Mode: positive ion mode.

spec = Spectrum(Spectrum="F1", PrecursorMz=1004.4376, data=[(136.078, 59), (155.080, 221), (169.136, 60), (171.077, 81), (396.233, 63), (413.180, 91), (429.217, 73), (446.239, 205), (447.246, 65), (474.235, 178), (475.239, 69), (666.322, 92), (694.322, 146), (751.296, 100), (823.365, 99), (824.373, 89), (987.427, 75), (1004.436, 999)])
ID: Unknown. Elutes at 3.8 min.

spec = Spectrum(Spectrum="F2", PrecursorMz=204.1231, ChargeState="1+", data=[(85.028, 999, "C4H5O2+ loss of C5H13NO2"), (86.032, 44), (112.113, 44, "C7H14N+ loss of C2H4O4"), (114.067, 511), (144.102, 120, "C7H14NO2+ loss of C2H4O2"), (145.050, 93, "C6H9O4+ loss of C3H9N"), (204.123, 52, "precursor")])
ID: Composition C9H18NO4+; not identified further. Elutes at 0.3 min.

spec = Spectrum(Spectrum="F3", PrecursorMz=333.1185, ChargeState="1+", data=[(85.028, 116, "C4H5O2+"), (91.039, 71, "C3H7O3+"), (97.028, 68, "C5H5O2+"), (111.046, 105), (125.059, 156, "C7H9O2+"), (143.071, 145, "C7H11O3+ loss of C7H10O6"), (149.057, 136), (153.055, 460, "C8H9O3+ loss of C6H12O6"), (154.060, 56), (171.065, 999, "C8H11O4+ loss of C6H10O5"), (172.070, 76)])
ID: Composition C14H21O9+; not identified further. Elutes at 3.4 min.

spec = Spectrum(Spectrum="F4", PrecursorMz=241.1302, ChargeState="1+", data=[(95.060, 86, "C5H7N2+ from *Cc1cncn1C"), (96.069, 428), (97.077, 52), (109.076, 999, "C6H9N2+ loss of C4H8N2O3"), (110.078, 69), (112.895, 51), (124.085, 78), (126.103, 583), (132.077, 61), (135.055, 97, "C7H7N2O+ loss of C3H10N2O2"), (150.103, 121, "C8H12N3+ loss of C2H5NO3"), (153.066, 389, "C7H9N2O2+ from *C(Cc1cncn1C)C(=O)O"), (168.117, 50), (170.092, 643, "C7H12N3O2+ loss of C3H5NO"), (171.092, 67), (180.114, 66, "C9H14N3O+ loss of CH3NO2"), (197.141, 88), (241.133, 221)])
ID: [M+H]+ of Anserine (C10H16N4O3); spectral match. Cn1cncc1CC(N=C(O)CCN)C(=O)O. Belongs to Organic acids and derivatives / Peptidomimetics. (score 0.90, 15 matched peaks). Elutes at 0.2 min.

spec = Spectrum(Spectrum="F5", PrecursorMz=490.1921, ChargeState="1+", data=[(120.081, 140, "C8H10N+"), (127.035, 40), (132.081, 115, "C9H10N+"), (166.088, 104), (178.086, 77, "C10H12NO2+"), (182.086, 48), (198.094, 118), (244.098, 237), (245.096, 45, "C18H13O+"), (246.114, 66), (264.125, 273), (282.132, 42), (292.117, 400, "C15H18NO5+ loss of C6H14O7"), (293.121, 80), (310.128, 999, "C15H20NO6+ loss of C6H12O6"), (311.133, 237), (472.187, 98), (473.184, 58)])
ID: Ion C21H32NO12+, likely [M+H]+ of C21H31NO12; structure open. Likely class: Carboxylic acids and derivatives. Elutes at 0.6 min.
Possible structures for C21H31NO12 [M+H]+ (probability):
O=C(O)C(Cc1ccccc1)NCC1(O)OCC(O)C(OC2OC(CO)C(O)C(O)C2O)C1O, p=0.24
O=C(O)C(Cc1ccccc1)NCC1(O)OC(CO)C(OC2OC(CO)C(O)C(O)C2O)C1O (in silico), p=0.06
none of these, p=0.70

spec = Spectrum(Spectrum="F6", PrecursorMz=162.1129, ChargeState="1+", data=[(58.068, 44), (60.083, 86), (85.028, 375, "C4H5O2+ loss of C3H11NO"), (102.092, 677, "C5H12NO+ loss of C2H4O2"), (103.039, 514, "C4H7O3+ loss of C3H9N"), (103.098, 34), (160.132, 39), (162.113, 999, "precursor")])
ID: Composition C7H16NO3+; not identified further. Elutes at 0.2 min.

spec = Spectrum(Spectrum="F7", PrecursorMz=205.0971, ChargeState="1+", data=[(91.054, 67, "C7H7+ loss of C4H6N2O2"), (115.054, 163, "C9H7+ loss of C2H6N2O2"), (117.059, 102), (118.065, 863, "C8H8N+ from *c1c[nH]c2ccccc12"), (119.069, 73), (130.065, 165, "C9H8N+ indolylmethyl (quinolinium)"), (132.080, 265, "C9H10N+ from *Cc1c[nH]c2ccccc12"), (142.065, 214, "C10H8N+ loss of CH5NO2"), (143.072, 458, "C10H9N+•"), (144.080, 425, "C10H10N+ loss of CH3NO2"), (146.060, 999, "C9H8NO+ loss of C2H5NO"), (147.063, 75), (155.061, 53), (159.091, 161, "C10H11N2+ tryptophan immonium"), (170.060, 158, "C11H8NO+ loss of H2O + NH3"), (188.071, 132, "C11H10NO2+ loss of NH3")])
ID: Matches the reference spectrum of Tryptophan. Formula C11H12N2O2, ion [M+H]+, structure NC(Cc1c[nH]c2ccccc12)C(=O)O. Belongs to Organoheterocyclic compounds / Indoles and derivatives. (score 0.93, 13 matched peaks). Elutes at 1.0 min.

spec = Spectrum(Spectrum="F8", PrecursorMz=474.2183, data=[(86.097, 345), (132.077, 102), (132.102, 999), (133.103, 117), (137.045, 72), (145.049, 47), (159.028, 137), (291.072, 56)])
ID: No confident match or formula. Elutes at 0.4 min.

spec = Spectrum(Spectrum="F9", PrecursorMz=232.1546, ChargeState="1+", data=[(85.028, 999, "C4H5O2+ loss of C7H17NO2"), (144.101, 104, "C7H14NO2+ loss of C4H8O2"), (146.026, 45), (173.081, 86, "C8H13O4+ loss of C3H9N"), (232.157, 124, "precursor")])
ID: Composition C11H22NO4+; not identified further. Elutes at 0.7 min.

spec = Spectrum(Spectrum="F10", PrecursorMz=166.0864, ChargeState="1+", data=[(91.054, 50, "C7H7+ benzyl/tropylium"), (93.070, 54, "C7H9+ from *Cc1ccccc1"), (103.054, 666, "C8H7+ loss of CH5NO2"), (104.058, 54), (105.044, 105), (120.081, 999, "C8H10N+ phenylalanine immonium"), (121.084, 100)])
ID: [M+H]+, C9H11NO2, NC(Cc1ccccc1)C(=O)O, Phenylalanine [level 2]. Compound class: Organic acids and derivatives > Carboxylic acids and derivatives. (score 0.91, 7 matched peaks). Elutes at 0.5 min.

spec = Spectrum(Spectrum="F11", PrecursorMz=232.1548, ChargeState="1+", data=[(58.998, 55), (85.029, 999, "C4H5O2+ loss of C7H17NO2"), (126.056, 87), (144.102, 188, "C7H14NO2+ loss of C4H8O2"), (146.026, 142), (173.081, 162, "C8H13O4+ loss of C3H9N"), (230.051, 62)])
ID: Fragments are those of a acylcarnitine. Mass fits CAR 4:0, C11H21NO4, as [M+H]+. The spectrum gives chain length, not branching or attachment site. Elutes at 0.7 min.

spec = Spectrum(Spectrum="F12", PrecursorMz=287.0700, ChargeState="1+", data=[(100.022, 101, "C4H6NS+ loss of C7H9NO5"), (115.021, 127, "C5H7OS+ loss of C6H8N2O4"), (116.019, 50), (123.065, 45, "C4H11O4+ loss of C7H4N2OS"), (124.074, 93), (125.046, 101, "C6H7NO2+•"), (126.055, 294, "C6H8NO2+ loss of C5H7NO3S"), (138.055, 133, "C7H8NO2+ loss of C4H7NO3S"), (140.071, 137, "C7H10NO2+ loss of C4H5NO3S"), (151.063, 58), (156.049, 128), (166.031, 69, "C8H8NOS+ loss of C3H7NO4"), (184.042, 999, "C8H10NO2S+ loss of C3H5NO3"), (185.045, 77), (213.066, 43), (269.059, 57, "C11H13N2O4S+ loss of H2O")])
ID: Ion C11H15N2O5S+, likely [M+H]+ of C11H14N2O5S; structure open. Likely class: Carboxylic acids and derivatives. Elutes at 0.7 min.

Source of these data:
Source given for the study: food metagenome
MS platform: maXis
Method: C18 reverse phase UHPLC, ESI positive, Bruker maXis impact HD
Setting: solid material, frozen
Extract: ethanol-water (19:1)
Material: Meat_sticks_baby_food_NS_as_to_type_of_meat
Title: GFOP - Food - Beverage - Data set 1
Keywords: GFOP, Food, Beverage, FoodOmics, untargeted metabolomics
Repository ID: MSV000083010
